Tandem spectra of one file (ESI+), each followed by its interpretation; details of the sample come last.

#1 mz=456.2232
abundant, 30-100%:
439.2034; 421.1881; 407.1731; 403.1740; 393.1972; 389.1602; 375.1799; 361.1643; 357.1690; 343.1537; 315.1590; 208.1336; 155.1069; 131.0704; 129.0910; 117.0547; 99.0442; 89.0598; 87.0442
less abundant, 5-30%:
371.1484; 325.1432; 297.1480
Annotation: The ion is C22H34NO9+. Observed at 6.5 min.
Annotated peaks: 87.0442 = C4H7O2+; 89.0598 = C4H9O2+; 99.0442 = C5H7O2+; 117.0547 = C5H9O3+; 129.0910 = C7H13O2+; 131.0704 = C6H11O3+; 155.1069 = C9H15O2+; 208.1336 = C12H18NO2+; 297.1480 = C19H21O3+; 315.1590 = C19H23O4+; 325.1432 = C20H21O4+; 343.1537 = C20H23O5+; 357.1690 = C21H25O5+ loss of CH9NO4; 361.1643 = C20H25O6+ loss of C2H9NO3; 371.1484 = C21H23O6+ loss of CH11NO3; 375.1799 = C21H27O6+ loss of CH7NO3; 389.1602 = C21H25O7+ loss of CH9NO2

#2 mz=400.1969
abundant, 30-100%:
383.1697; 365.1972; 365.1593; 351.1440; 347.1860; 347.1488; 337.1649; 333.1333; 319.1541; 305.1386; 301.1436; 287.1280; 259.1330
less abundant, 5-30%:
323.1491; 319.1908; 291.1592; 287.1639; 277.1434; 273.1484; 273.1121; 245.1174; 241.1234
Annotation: Ion C19H30NO8+, likely [M+NH4]+ of C19H26O8; structure open. Observed at 6.5 min.
Annotated peaks: 241.1234 = C16H17O2+; 259.1330 = C16H19O3+; 273.1121 = C16H17O4+; 273.1484 = C17H21O3+; 277.1434 = C16H21O4+; 287.1280 = C17H19O4+; 287.1639 = C18H23O3+; 291.1592 = C17H23O4+; 301.1436 = C18H21O4+ loss of CH9NO4; 305.1386 = C17H21O5+ loss of C2H9NO3; 319.1541 = C18H23O5+ loss of CH7NO3; 323.1491 = C17H23O6+ loss of C2H7NO2; 333.1333 = C18H21O6+ loss of CH9NO2; 337.1649 = C18H25O6+ loss of CH5NO2; 347.1488 = C19H23O6+ loss of 2 H2O + NH3; 351.1440 = C18H23O7+ loss of CH7NO; 365.1593 = C19H25O7+ loss of H2O + NH3; 383.1697 = C19H27O8+ loss of NH3

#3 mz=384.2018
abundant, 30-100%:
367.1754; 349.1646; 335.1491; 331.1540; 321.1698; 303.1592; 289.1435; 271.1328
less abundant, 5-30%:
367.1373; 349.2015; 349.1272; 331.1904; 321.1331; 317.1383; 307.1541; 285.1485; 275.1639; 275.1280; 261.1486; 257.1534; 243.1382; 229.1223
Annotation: Ion C19H30NO7+, likely [M+NH4]+ of C19H26O7; structure open. Observed at 6.5 min.
Annotated peaks: 243.1382 = C16H19O2+; 257.1534 = C17H21O2+; 261.1486 = C16H21O3+; 271.1328 = C17H19O3+; 275.1280 = C16H19O4+; 275.1639 = C17H23O3+; 285.1485 = C18H21O3+ loss of CH9NO4; 289.1435 = C17H21O4+ loss of C2H9NO3; 303.1592 = C18H23O4+ loss of CH7NO3; 307.1541 = C17H23O5+ loss of C2H7NO2; 317.1383 = C18H21O5+ loss of CH9NO2; 321.1331 = C17H21O6+ loss of C2H9NO; 321.1698 = C18H25O5+ loss of CH5NO2; 331.1540 = C19H23O5+ loss of 2 H2O + NH3; 335.1491 = C18H23O6+ loss of CH7NO; 349.1646 = C19H25O6+ loss of H2O + NH3; 367.1754 = C19H27O7+ loss of NH3

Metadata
Source given for the study: Ocean Environmental Samples
Instrument: Q Exactive
Sample metadata: method: Q Exactive
Project: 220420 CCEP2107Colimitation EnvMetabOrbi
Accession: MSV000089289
